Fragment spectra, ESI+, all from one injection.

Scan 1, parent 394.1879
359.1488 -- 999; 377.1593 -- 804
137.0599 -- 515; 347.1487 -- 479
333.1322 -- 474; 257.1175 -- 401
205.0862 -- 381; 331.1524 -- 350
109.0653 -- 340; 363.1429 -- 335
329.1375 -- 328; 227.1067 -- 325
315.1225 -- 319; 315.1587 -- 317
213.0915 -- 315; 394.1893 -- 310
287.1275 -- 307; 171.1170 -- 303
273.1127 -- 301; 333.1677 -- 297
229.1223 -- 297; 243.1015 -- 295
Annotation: C20H28NO7+; most likely C20H24O7 as [M+NH4]+. No structure assigned. Estimated probability 0.98. tR 430 s.
Peak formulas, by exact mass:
394.1893 = precursor
377.1593 = C20H25O7+ (NH3 lost)
363.1429 = C19H23O7+ (CH5N lost)
359.1488 = C20H23O6+ (H2O + NH3 lost)
347.1487 = C19H23O6+ (CH5NO lost)
333.1322 = C18H21O6+ (C2H7NO lost)
329.1375 = C19H21O5+ (CH7NO2 lost)
315.1587 = C19H23O4+ (CH5NO3 lost)
315.1225 = C18H19O5+ (C2H9NO2 lost)
287.1275 = C17H19O4+
273.1127 = C16H17O4+
257.1175 = C16H17O3+
243.1015 = C15H15O3+
229.1223 = C15H17O2+
227.1067 = C15H15O2+
213.0915 = C14H13O2+
205.0862 = C12H13O3+
171.1170 = C13H15+
137.0599 = C8H9O2+
109.0653 = C7H9O+

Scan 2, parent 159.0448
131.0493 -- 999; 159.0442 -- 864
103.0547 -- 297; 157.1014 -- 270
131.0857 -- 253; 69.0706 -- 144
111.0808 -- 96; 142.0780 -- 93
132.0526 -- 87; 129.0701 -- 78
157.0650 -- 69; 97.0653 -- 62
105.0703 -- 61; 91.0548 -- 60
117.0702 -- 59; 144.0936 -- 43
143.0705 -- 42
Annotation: Composition C10H7O2+; not identified further. Estimated probability 1.00. tR 430 s.
Chance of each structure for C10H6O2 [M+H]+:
1,2-Naphthoquinone, O=C1C=Cc2ccccc2C1=O, p=6%
1,4-Naphthoquinone, O=C1C=CC(=O)c2ccccc21, p=6%
other, p=88%
Peak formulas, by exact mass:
159.0442 = precursor
131.0493 = C9H7O+ (CO lost)
103.0547 = C8H7+ (C2O2 lost)

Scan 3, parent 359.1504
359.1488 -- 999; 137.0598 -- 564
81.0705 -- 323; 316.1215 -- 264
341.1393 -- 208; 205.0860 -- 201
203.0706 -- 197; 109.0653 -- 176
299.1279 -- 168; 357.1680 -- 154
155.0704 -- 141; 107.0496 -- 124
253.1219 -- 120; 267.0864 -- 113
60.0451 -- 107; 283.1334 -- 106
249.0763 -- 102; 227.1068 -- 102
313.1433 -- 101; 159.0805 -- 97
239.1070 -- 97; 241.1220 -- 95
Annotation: Composition C20H23O6+; not identified further. May be an in-source fragment. Estimated probability 1.00. tR 430 s.
Peak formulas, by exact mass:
359.1488 = precursor
341.1393 = C20H21O5+ (H2O lost)
313.1433 = C19H21O4+ (CH2O2 lost)
299.1279 = C18H19O4+ (C2H4O2 lost)
283.1334 = C18H19O3+ (C2H4O3 lost)
267.0864 = C13H15O6+ (C7H8 lost)
253.1219 = C17H17O2+
249.0763 = C13H13O5+
241.1220 = C16H17O2+
239.1070 = C16H15O2+
227.1068 = C15H15O2+
205.0860 = C12H13O3+
203.0706 = C12H11O3+
159.0805 = C11H11O+
155.0704 = C8H11O3+
137.0598 = C8H9O2+
109.0653 = C7H9O+
107.0496 = C7H7O+
81.0705 = C6H9+

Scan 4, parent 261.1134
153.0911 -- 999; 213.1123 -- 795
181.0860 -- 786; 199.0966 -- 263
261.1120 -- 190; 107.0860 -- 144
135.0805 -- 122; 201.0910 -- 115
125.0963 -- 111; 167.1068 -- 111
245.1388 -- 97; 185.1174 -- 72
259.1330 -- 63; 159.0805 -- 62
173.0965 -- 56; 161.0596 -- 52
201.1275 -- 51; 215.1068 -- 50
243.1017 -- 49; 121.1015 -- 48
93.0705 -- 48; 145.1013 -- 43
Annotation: Composition C15H17O4+; not identified further. Estimated probability 1.00. tR 431 s.
Peak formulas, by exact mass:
261.1120 = precursor
243.1017 = C15H15O3+ (H2O lost)
215.1068 = C14H15O2+ (CH2O2 lost)
201.0910 = C13H13O2+ (C2H4O2 lost)
181.0860 = C10H13O3+ (C5H4O lost)
173.0965 = C12H13O+ (C3H4O3 lost)
161.0596 = C10H9O2+
159.0805 = C11H11O+
153.0911 = C9H13O2+
145.1013 = C11H13+
135.0805 = C9H11O+
125.0963 = C8H13O+
107.0860 = C8H11+
93.0705 = C7H9+

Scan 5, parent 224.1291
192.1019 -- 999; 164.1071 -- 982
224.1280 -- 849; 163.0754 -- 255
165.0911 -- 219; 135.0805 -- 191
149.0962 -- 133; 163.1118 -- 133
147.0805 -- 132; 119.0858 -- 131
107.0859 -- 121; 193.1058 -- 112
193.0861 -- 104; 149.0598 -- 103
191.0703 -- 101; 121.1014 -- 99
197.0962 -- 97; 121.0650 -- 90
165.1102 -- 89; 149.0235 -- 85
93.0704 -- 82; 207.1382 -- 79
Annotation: Composition C12H18NO3+; not identified further. Estimated probability 1.00. tR 432 s.
Peak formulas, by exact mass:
224.1280 = precursor
193.0861 = C11H13O3+ (CH5N lost)
192.1019 = C11H14NO2+ (CH4O lost)
165.0911 = C10H13O2+ (C2H5NO lost)
164.1071 = C10H14NO+ (C2H4O2 lost)
163.1118 = C11H15O+ (CH3NO2 lost)
163.0754 = C10H11O2+ (C2H7NO lost)
149.0962 = C10H13O+ (C2H5NO2 lost)
149.0598 = C9H9O2+ (C3H9NO lost)
147.0805 = C10H11O+ (C2H7NO2 lost)
135.0805 = C9H11O+ (C3H7NO2 lost)
121.0650 = C8H9O+
119.0858 = C9H11+
107.0859 = C8H11+
93.0704 = C7H9+

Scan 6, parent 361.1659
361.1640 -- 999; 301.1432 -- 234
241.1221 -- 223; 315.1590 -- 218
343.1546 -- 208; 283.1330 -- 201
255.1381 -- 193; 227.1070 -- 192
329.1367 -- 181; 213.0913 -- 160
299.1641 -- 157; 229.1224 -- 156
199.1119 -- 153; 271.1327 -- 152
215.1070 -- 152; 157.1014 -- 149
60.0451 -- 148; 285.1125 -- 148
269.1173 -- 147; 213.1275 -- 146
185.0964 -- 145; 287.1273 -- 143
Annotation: C20H25O6+; most likely C20H24O6 as [M+H]+. No structure assigned. Estimated probability 1.00. tR 432 s.
Chance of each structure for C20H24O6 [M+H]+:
Triptolide, CC(C)C12OC1C1OC13C1(C)CCC4=C(COC4=O)C1CC1OC13C2O, p=14%
other, p=86%
Peak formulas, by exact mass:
361.1640 = precursor
343.1546 = C20H23O5+ (H2O lost)
315.1590 = C19H23O4+ (CH2O2 lost)
301.1432 = C18H21O4+ (C2H4O2 lost)
299.1641 = C19H23O3+ (CH2O3 lost)
287.1273 = C17H19O4+ (C3H6O2 lost)
285.1125 = C17H17O4+ (C3H8O2 lost)
283.1330 = C18H19O3+ (C2H6O3 lost)
271.1327 = C17H19O3+ (C3H6O3 lost)
269.1173 = C17H17O3+ (C3H8O3 lost)
255.1381 = C17H19O2+
241.1221 = C16H17O2+
229.1224 = C15H17O2+
227.1070 = C15H15O2+
215.1070 = C14H15O2+
213.1275 = C15H17O+
213.0913 = C14H13O2+
199.1119 = C14H15O+
185.0964 = C13H13O+
157.1014 = C12H13+

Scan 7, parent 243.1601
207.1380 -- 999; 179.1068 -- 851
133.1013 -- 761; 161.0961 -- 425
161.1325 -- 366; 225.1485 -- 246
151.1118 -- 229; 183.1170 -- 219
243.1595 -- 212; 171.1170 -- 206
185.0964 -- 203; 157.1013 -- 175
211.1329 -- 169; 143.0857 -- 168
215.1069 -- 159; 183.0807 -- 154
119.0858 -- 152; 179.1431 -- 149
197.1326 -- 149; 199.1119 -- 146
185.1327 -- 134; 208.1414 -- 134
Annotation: C13H23O4+; most likely C13H22O4 as [M+H]+. No structure assigned. Estimated probability 0.84. tR 434 s.
Peak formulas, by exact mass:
243.1595 = precursor
225.1485 = C13H21O3+ (H2O lost)
211.1329 = C12H19O3+ (CH4O lost)
207.1380 = C13H19O2+ (2 H2O lost)
179.1431 = C12H19O+ (CH2O2 + H2O lost)
179.1068 = C11H15O2+ (C2H8O2 lost)
171.1170 = C13H15+ (H8O4 lost)
161.1325 = C12H17+ (CH6O4 lost)
161.0961 = C11H13O+ (C2H10O3 lost)
157.1013 = C12H13+ (CH10O4 lost)
151.1118 = C10H15O+ (C3H8O3 lost)
143.0857 = C11H11+
133.1013 = C10H13+
119.0858 = C9H11+

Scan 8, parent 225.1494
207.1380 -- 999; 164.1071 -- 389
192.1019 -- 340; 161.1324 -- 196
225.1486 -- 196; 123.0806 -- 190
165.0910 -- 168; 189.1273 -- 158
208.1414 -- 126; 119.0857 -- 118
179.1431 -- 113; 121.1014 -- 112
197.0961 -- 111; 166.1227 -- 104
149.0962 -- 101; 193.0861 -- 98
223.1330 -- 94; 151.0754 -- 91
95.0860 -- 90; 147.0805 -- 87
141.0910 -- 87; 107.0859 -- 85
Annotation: Composition C13H21O3+; not identified further. Estimated probability 0.99. tR 435 s.
Peak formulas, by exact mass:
225.1486 = precursor
207.1380 = C13H19O2+ (H2O lost)
189.1273 = C13H17O+ (2 H2O lost)
179.1431 = C12H19O+ (CH2O2 lost)
165.0910 = C10H13O2+ (C3H8O lost)
161.1324 = C12H17+ (CH2O2 + H2O lost)
151.0754 = C9H11O2+ (C4H10O lost)
149.0962 = C10H13O+ (C3H8O2 lost)
147.0805 = C10H11O+ (C3H10O2 lost)
141.0910 = C8H13O2+ (C5H8O lost)
123.0806 = C8H11O+
119.0857 = C9H11+
107.0859 = C8H11+
95.0860 = C7H11+

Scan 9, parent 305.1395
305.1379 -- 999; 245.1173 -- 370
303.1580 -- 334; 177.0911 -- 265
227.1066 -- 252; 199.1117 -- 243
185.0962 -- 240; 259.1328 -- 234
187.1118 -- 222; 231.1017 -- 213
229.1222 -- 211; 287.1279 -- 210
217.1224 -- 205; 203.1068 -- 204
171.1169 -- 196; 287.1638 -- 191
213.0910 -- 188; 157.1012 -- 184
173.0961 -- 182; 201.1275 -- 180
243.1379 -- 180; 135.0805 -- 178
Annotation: Composition C17H21O5+; not identified further. Estimated probability 1.00. tR 435 s.
Peak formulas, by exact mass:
305.1379 = precursor
287.1279 = C17H19O4+ (H2O lost)
259.1328 = C16H19O3+ (CH2O2 lost)
245.1173 = C15H17O3+ (C2H4O2 lost)
243.1379 = C16H19O2+ (CH2O3 lost)
231.1017 = C14H15O3+ (C3H6O2 lost)
229.1222 = C15H17O2+ (C2H4O3 lost)
227.1066 = C15H15O2+ (C2H6O3 lost)
217.1224 = C14H17O2+ (C3H4O3 lost)
213.0910 = C14H13O2+ (C3H8O3 lost)
203.1068 = C13H15O2+
201.1275 = C14H17O+
199.1117 = C14H15O+
187.1118 = C13H15O+
185.0962 = C13H13O+
177.0911 = C11H13O2+
173.0961 = C12H13O+
171.1169 = C13H15+
157.1012 = C12H13+
135.0805 = C9H11O+

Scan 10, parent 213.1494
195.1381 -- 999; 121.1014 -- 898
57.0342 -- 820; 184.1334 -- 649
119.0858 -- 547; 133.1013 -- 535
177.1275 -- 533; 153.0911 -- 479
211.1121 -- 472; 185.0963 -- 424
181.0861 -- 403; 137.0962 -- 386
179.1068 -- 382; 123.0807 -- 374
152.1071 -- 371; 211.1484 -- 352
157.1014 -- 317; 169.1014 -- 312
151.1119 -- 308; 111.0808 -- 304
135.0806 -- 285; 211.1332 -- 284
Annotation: Composition C12H21O3+; not identified further. Estimated probability 0.98. tR 436 s.
Peak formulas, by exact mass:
195.1381 = C12H19O2+ (H2O lost)
179.1068 = C11H15O2+ (CH6O lost)
177.1275 = C12H17O+ (2 H2O lost)
153.0911 = C9H13O2+ (C3H8O lost)
151.1119 = C10H15O+ (C2H6O2 lost)
137.0962 = C9H13O+ (C3H8O2 lost)
135.0806 = C9H11O+ (C3H10O2 lost)
133.1013 = C10H13+ (C2H8O3 lost)
123.0807 = C8H11O+ (C4H10O2 lost)
119.0858 = C9H11+ (C3H10O3 lost)
111.0808 = C7H11O+
57.0342 = C3H5O+

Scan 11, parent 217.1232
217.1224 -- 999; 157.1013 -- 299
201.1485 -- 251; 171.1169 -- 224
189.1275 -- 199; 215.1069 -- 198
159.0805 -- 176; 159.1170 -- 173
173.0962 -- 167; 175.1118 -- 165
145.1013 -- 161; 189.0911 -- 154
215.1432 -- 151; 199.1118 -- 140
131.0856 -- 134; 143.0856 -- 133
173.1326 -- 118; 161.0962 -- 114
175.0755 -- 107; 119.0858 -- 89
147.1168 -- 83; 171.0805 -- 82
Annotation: Composition C14H17O2+; not identified further. Estimated probability 1.00. Co-elutes with scan 9, which gives this ion as a fragment: possibly formed in the source. tR 437 s.
Peak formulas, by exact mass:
217.1224 = precursor
199.1118 = C14H15O+ (H2O lost)
189.1275 = C13H17O+ (CO lost)
189.0911 = C12H13O2+ (C2H4 lost)
175.1118 = C12H15O+ (C2H2O lost)
175.0755 = C11H11O2+ (C3H6 lost)
173.1326 = C13H17+ (CO2 lost)
173.0962 = C12H13O+ (C2H4O lost)
171.1169 = C13H15+ (CH2O2 lost)
171.0805 = C12H11O+ (C2H6O lost)
161.0962 = C11H13O+ (C3H4O lost)
159.1170 = C12H15+ (C2H2O2 lost)
159.0805 = C11H11O+ (C3H6O lost)
157.1013 = C12H13+ (C2H4O2 lost)
147.1168 = C11H15+ (C3H2O2 lost)
145.1013 = C11H13+ (C3H4O2 lost)
143.0856 = C11H11+ (C3H6O2 lost)
131.0856 = C10H11+ (C4H6O2 lost)
119.0858 = C9H11+ (C5H6O2 lost)

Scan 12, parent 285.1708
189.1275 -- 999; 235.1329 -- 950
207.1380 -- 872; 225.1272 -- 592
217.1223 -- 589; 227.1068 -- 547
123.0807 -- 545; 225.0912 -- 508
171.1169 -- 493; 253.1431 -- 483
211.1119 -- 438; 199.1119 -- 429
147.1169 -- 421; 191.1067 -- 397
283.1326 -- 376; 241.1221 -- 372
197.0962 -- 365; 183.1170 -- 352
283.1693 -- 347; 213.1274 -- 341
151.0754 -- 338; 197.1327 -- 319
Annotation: C15H25O5+; most likely C15H24O5 as [M+H]+. No structure assigned. Estimated probability 1.00. tR 437 s.
Chance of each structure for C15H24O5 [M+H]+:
Dihydroartemisinin, CC1CCC2C(C)C(O)OC3OC4(C)CCC1C32OO4, p=15%
other, p=85%
Peak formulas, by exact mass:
253.1431 = C14H21O4+ (CH4O lost)
235.1329 = C14H19O3+ (CH6O2 lost)
217.1223 = C14H17O2+ (CH8O3 lost)
213.1274 = C15H17O+ (H8O4 lost)
207.1380 = C13H19O2+ (C2H6O3 lost)
199.1119 = C14H15O+ (CH10O4 lost)
197.0962 = C14H13O+ (CH12O4 lost)
191.1067 = C12H15O2+ (C3H10O3 lost)
189.1275 = C13H17O+ (C2H8O4 lost)
183.1170 = C14H15+
171.1169 = C13H15+
151.0754 = C9H11O2+
147.1169 = C11H15+
123.0807 = C8H11O+

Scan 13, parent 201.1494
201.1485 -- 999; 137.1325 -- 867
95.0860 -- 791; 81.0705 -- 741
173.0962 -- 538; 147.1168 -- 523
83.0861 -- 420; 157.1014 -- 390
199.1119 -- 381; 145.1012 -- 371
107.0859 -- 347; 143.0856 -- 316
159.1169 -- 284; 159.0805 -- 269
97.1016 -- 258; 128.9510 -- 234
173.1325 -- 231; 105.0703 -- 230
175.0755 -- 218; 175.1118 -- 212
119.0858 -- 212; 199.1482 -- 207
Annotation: C11H21O3+; most likely C11H20O3 as [M+H]+. No structure assigned. Estimated probability 0.94. tR 437 s.
Peak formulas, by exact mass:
201.1485 = precursor
147.1168 = C11H15+ (3 H2O lost)
137.1325 = C10H17+ (CH2O2 + H2O lost)
119.0858 = C9H11+ (C2H10O3 lost)
107.0859 = C8H11+ (C3H10O3 lost)
105.0703 = C8H9+ (C3H12O3 lost)
97.1016 = C7H13+
95.0860 = C7H11+
83.0861 = C6H11+
81.0705 = C6H9+

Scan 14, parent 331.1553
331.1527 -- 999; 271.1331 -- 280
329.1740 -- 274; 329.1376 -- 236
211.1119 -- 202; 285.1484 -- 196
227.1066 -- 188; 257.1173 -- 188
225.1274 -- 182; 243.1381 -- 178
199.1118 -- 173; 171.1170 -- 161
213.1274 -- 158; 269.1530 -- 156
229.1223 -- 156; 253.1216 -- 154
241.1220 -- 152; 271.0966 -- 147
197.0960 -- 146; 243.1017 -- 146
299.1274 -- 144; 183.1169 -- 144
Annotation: Composition C19H23O5+; not identified further. May be an in-source fragment. Estimated probability 1.00. tR 437 s.
Peak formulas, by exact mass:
331.1527 = precursor
299.1274 = C18H19O4+ (CH4O lost)
285.1484 = C18H21O3+ (CH2O2 lost)
271.1331 = C17H19O3+ (C2H4O2 lost)
271.0966 = C16H15O4+ (C3H8O lost)
269.1530 = C18H21O2+ (CH2O3 lost)
257.1173 = C16H17O3+ (C3H6O2 lost)
253.1216 = C17H17O2+ (C2H6O3 lost)
243.1381 = C16H19O2+ (C3H4O3 lost)
243.1017 = C15H15O3+ (C4H8O2 lost)
241.1220 = C16H17O2+ (C3H6O3 lost)
229.1223 = C15H17O2+
227.1066 = C15H15O2+
225.1274 = C16H17O+
213.1274 = C15H17O+
211.1119 = C15H15O+
199.1118 = C14H15O+
197.0960 = C14H13O+
183.1169 = C14H15+
171.1170 = C13H15+

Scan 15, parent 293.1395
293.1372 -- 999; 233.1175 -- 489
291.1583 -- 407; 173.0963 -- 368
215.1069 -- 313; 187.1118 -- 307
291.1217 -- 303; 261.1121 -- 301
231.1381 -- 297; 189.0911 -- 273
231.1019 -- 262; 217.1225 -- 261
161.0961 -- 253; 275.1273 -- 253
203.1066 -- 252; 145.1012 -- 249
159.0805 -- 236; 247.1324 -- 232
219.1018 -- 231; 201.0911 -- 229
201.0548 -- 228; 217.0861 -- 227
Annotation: C16H21O5+; most likely C16H20O5 as [M+H]+. No structure assigned. Estimated probability 0.93. tR 438 s.
Peak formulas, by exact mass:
293.1372 = precursor
275.1273 = C16H19O4+ (H2O lost)
261.1121 = C15H17O4+ (CH4O lost)
247.1324 = C15H19O3+ (CH2O2 lost)
233.1175 = C14H17O3+ (C2H4O2 lost)
231.1381 = C15H19O2+ (CH2O3 lost)
231.1019 = C14H15O3+ (C2H6O2 lost)
219.1018 = C13H15O3+ (C3H6O2 lost)
217.1225 = C14H17O2+ (C2H4O3 lost)
217.0861 = C13H13O3+ (C3H8O2 lost)
215.1069 = C14H15O2+ (C2H6O3 lost)
203.1066 = C13H15O2+ (C3H6O3 lost)
201.0911 = C13H13O2+ (C3H8O3 lost)
189.0911 = C12H13O2+
187.1118 = C13H15O+
173.0963 = C12H13O+
161.0961 = C11H13O+
159.0805 = C11H11O+
145.1012 = C11H13+

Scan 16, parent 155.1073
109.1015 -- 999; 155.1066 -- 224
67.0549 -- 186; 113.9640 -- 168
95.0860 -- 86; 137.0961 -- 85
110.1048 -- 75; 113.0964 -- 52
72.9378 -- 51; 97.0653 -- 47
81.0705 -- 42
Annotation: Composition C9H15O2+; not identified further. Estimated probability 1.00. tR 439 s.
Peak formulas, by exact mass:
155.1066 = precursor
137.0961 = C9H13O+ (H2O lost)
113.0964 = C7H13O+ (C2H2O lost)
109.1015 = C8H13+ (CH2O2 lost)
97.0653 = C6H9O+ (C3H6O lost)
95.0860 = C7H11+ (C2H4O2 lost)
81.0705 = C6H9+ (C3H6O2 lost)
67.0549 = C5H7+ (C4H8O2 lost)

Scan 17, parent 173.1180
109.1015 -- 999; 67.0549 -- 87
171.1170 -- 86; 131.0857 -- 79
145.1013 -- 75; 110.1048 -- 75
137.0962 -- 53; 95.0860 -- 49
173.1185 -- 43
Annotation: Composition C9H17O3+; not identified further. Estimated probability 1.00. tR 440 s.
Peak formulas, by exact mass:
173.1185 = precursor
137.0962 = C9H13O+ (2 H2O lost)
109.1015 = C8H13+ (CH2O2 + H2O lost)
95.0860 = C7H11+ (C2H6O3 lost)
67.0549 = C5H7+

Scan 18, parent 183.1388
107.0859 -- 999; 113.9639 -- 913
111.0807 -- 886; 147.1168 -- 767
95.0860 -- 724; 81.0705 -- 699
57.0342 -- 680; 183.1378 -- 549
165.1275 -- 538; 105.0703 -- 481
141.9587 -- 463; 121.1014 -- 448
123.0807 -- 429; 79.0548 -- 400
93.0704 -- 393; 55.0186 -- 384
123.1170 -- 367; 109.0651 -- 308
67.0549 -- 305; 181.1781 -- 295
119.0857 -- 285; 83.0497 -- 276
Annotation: Composition C11H19O2+; not identified further. Estimated probability 1.00. tR 440 s.
Peak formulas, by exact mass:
183.1378 = precursor
165.1275 = C11H17O+ (H2O lost)
147.1168 = C11H15+ (2 H2O lost)
123.1170 = C9H15+ (C2H4O2 lost)
123.0807 = C8H11O+ (C3H8O lost)
119.0857 = C9H11+ (C2H8O2 lost)
111.0807 = C7H11O+ (C4H8O lost)
109.0651 = C7H9O+ (C4H10O lost)
107.0859 = C8H11+ (C3H8O2 lost)
105.0703 = C8H9+ (C3H10O2 lost)
95.0860 = C7H11+ (C4H8O2 lost)
93.0704 = C7H9+ (C4H10O2 lost)
83.0497 = C5H7O+
81.0705 = C6H9+
79.0548 = C6H7+
67.0549 = C5H7+
57.0342 = C3H5O+
55.0186 = C3H3O+

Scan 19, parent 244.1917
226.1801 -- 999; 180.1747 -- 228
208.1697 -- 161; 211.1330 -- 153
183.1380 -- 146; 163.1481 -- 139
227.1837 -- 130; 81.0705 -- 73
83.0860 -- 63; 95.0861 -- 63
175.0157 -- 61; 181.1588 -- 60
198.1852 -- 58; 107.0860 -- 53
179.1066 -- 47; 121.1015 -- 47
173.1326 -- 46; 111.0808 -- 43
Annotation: C13H26NO3+; most likely C13H25NO3 as [M+H]+. No structure assigned. Likely class: Fatty Acyls. Estimated probability 0.94. tR 441 s.
Chance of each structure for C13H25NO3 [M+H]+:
13-amino-13-oxotridecanoic acid, NC(=O)CCCCCCCCCCCC(=O)O (in silico), p=21%
other, p=79%
Peak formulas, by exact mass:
226.1801 = C13H24NO2+ (H2O lost)
208.1697 = C13H22NO+ (2 H2O lost)
198.1852 = C12H24NO+ (CH2O2 lost)
183.1380 = C11H19O2+ (C2H7NO lost)
181.1588 = C12H21O+ (CH5NO2 lost)
180.1747 = C12H22N+ (CH2O2 + H2O lost)
173.1326 = C13H17+ (H9NO3 lost)
163.1481 = C12H19+ (CH7NO3 lost)
111.0808 = C7H11O+
107.0860 = C8H11+
95.0861 = C7H11+
83.0860 = C6H11+
81.0705 = C6H9+

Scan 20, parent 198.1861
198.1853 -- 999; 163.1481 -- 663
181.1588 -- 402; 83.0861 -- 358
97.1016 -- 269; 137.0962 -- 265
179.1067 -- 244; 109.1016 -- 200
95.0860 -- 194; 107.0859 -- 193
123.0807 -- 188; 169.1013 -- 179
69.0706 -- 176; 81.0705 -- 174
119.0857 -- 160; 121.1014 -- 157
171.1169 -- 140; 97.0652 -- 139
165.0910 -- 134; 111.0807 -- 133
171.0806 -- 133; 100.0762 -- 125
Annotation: Composition C12H24NO+; not identified further. Estimated probability 0.99. tR 441 s.
Chance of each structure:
3-hydroxydodecanamide, CCCCCCCCCC(O)CC(N)=O as [M+H-H2O]+, p=19%
CCCCC(C)C=C(C)CCC(N)=O as [M+H]+ (in silico), p=3%
other, p=78%
Peak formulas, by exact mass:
198.1853 = precursor
181.1588 = C12H21O+ (NH3 lost)
163.1481 = C12H19+ (H2O + NH3 lost)
111.0807 = C7H11O+ (C5H13N lost)
109.1016 = C8H13+ (C4H11NO lost)
107.0859 = C8H11+ (C4H13NO lost)
100.0762 = C5H10NO+ (C7H14 lost)
97.1016 = C7H13+
97.0652 = C6H9O+
95.0860 = C7H11+
83.0861 = C6H11+
81.0705 = C6H9+
69.0706 = C5H9+

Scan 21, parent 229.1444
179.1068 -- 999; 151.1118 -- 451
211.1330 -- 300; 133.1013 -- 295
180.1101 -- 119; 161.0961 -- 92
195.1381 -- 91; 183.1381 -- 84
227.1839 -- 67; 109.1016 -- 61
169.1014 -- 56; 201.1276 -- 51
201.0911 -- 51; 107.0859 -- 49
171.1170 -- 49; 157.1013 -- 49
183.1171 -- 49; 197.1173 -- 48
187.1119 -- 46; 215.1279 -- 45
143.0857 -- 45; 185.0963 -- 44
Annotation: C12H21O4+; most likely C12H20O4 as [M+H]+. No structure assigned. Estimated probability 0.94. tR 441 s.
Peak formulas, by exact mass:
215.1279 = C11H19O4+ (CH2 lost)
211.1330 = C12H19O3+ (H2O lost)
197.1173 = C11H17O3+ (CH4O lost)
183.1381 = C11H19O2+ (CH2O2 lost)
179.1068 = C11H15O2+ (CH6O2 lost)
161.0961 = C11H13O+ (CH8O3 lost)
157.1013 = C12H13+ (H8O4 lost)
151.1118 = C10H15O+ (C2H6O3 lost)
143.0857 = C11H11+ (CH10O4 lost)
133.1013 = C10H13+ (C2H8O4 lost)
109.1016 = C8H13+
107.0859 = C8H11+

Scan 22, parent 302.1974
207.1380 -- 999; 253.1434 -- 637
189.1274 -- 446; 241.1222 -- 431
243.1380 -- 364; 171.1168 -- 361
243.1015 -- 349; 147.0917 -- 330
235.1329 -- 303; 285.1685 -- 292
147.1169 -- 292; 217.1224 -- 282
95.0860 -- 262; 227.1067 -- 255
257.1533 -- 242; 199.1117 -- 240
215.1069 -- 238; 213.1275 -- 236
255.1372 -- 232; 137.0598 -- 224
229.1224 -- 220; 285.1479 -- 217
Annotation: C15H28NO5+; most likely C15H24O5 as [M+NH4]+. No structure assigned. Estimated probability 0.97. tR 442 s.
Peak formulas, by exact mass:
253.1434 = C14H21O4+ (CH7NO lost)
235.1329 = C14H19O3+ (CH9NO2 lost)
217.1224 = C14H17O2+ (CH11NO3 lost)
213.1275 = C15H17O+ (H11NO4 lost)
207.1380 = C13H19O2+ (C2H9NO3 lost)
199.1117 = C14H15O+
189.1274 = C13H17O+
171.1168 = C13H15+
147.1169 = C11H15+
137.0598 = C8H9O2+
95.0860 = C7H11+

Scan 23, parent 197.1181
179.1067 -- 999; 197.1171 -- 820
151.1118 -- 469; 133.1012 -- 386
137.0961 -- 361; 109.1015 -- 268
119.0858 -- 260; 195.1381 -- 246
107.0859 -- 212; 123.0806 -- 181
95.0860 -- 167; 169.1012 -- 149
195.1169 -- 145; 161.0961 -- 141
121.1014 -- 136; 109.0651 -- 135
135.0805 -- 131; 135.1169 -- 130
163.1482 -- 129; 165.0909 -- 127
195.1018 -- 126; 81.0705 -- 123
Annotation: Composition C11H17O3+; not identified further. Estimated probability 1.00. tR 442 s.
Chance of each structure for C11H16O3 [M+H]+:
Loliolide, CC1(C)CC(O)CC2(C)OC(=O)C=C12, p=17%
other, p=83%
Peak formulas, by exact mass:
197.1171 = precursor
179.1067 = C11H15O2+ (H2O lost)
165.0909 = C10H13O2+ (CH4O lost)
161.0961 = C11H13O+ (2 H2O lost)
151.1118 = C10H15O+ (CH2O2 lost)
137.0961 = C9H13O+ (C2H4O2 lost)
135.1169 = C10H15+ (CH2O3 lost)
135.0805 = C9H11O+ (C2H6O2 lost)
133.1012 = C10H13+ (CH2O2 + H2O lost)
123.0806 = C8H11O+ (C3H6O2 lost)
119.0858 = C9H11+ (C2H6O3 lost)
109.1015 = C8H13+ (C3H4O3 lost)
109.0651 = C7H9O+ (C4H8O2 lost)
107.0859 = C8H11+ (C3H6O3 lost)
95.0860 = C7H11+
81.0705 = C6H9+

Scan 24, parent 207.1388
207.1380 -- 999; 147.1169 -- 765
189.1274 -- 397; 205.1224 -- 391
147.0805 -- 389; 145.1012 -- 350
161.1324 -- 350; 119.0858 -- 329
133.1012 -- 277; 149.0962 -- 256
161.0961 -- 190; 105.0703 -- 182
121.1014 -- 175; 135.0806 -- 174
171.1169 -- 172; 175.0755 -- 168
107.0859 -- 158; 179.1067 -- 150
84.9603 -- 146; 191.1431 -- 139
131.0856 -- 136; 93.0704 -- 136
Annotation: Composition C13H19O2+; not identified further. Estimated probability 1.00. tR 442 s.
Peak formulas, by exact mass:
207.1380 = precursor
189.1274 = C13H17O+ (H2O lost)
179.1067 = C11H15O2+ (C2H4 lost)
171.1169 = C13H15+ (2 H2O lost)
161.1324 = C12H17+ (CH2O2 lost)
161.0961 = C11H13O+ (C2H6O lost)
149.0962 = C10H13O+ (C3H6O lost)
147.1169 = C11H15+ (C2H4O2 lost)
147.0805 = C10H11O+ (C3H8O lost)
145.1012 = C11H13+ (C2H6O2 lost)
135.0806 = C9H11O+ (C4H8O lost)
133.1012 = C10H13+ (C3H6O2 lost)
131.0856 = C10H11+ (C3H8O2 lost)
119.0858 = C9H11+ (C4H8O2 lost)
107.0859 = C8H11+
105.0703 = C8H9+
93.0704 = C7H9+

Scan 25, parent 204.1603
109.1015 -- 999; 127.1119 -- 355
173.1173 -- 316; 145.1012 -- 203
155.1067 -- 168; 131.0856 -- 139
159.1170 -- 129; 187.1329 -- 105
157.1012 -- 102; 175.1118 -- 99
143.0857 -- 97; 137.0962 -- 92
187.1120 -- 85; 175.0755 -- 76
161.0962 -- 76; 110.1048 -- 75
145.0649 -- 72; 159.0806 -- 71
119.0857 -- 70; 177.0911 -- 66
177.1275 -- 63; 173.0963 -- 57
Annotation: C10H22NO3+; most likely C10H18O3 as [M+NH4]+. No structure assigned. Estimated probability 0.98. tR 442 s.
Peak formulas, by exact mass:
187.1329 = C10H19O3+ (NH3 lost)
173.1173 = C9H17O3+ (CH5N lost)
155.1067 = C9H15O2+ (CH7NO lost)
137.0962 = C9H13O+ (CH9NO2 lost)
127.1119 = C8H15O+ (C2H7NO2 lost)
119.0857 = C9H11+ (CH11NO3 lost)
109.1015 = C8H13+ (C2H9NO3 lost)

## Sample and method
Listed for the study as a whole: Synechococcus, environmental samples
Instrument: Q Exactive HF-X
Preparation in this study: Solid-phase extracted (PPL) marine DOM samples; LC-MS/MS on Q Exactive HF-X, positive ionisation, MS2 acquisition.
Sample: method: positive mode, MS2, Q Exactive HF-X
Dataset: DOM Interlab-LCMS 2021 - lab 18
Accession: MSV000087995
